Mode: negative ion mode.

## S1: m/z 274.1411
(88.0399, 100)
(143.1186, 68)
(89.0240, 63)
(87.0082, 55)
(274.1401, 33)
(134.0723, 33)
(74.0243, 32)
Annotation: Ion C11H20N3O5-, likely [M-H]- of C11H21N3O5; structure open. RT 185 s. CE 35.
Fragment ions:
74.0243: C2H4NO2-
87.0082: C3H3O3- loss of C8H17N3O2
88.0399: C3H6NO2- loss of C8H14N2O3
89.0240: C3H5O3- loss of C8H15N3O2
134.0723: C7H8N3- loss of C4H12O5
143.1186: C7H15N2O- loss of C4H5NO4
274.1401: C11H20N3O5- (precursor)

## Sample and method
Sample origin: Vibrio cholerae
MS platform: Thermo Fusion Orbitrap
Genotype: wild type
Material: bacterial cells
Method: hilic neg
Strain: N16961 background
Run details: sample source: Bacterial origin
Title: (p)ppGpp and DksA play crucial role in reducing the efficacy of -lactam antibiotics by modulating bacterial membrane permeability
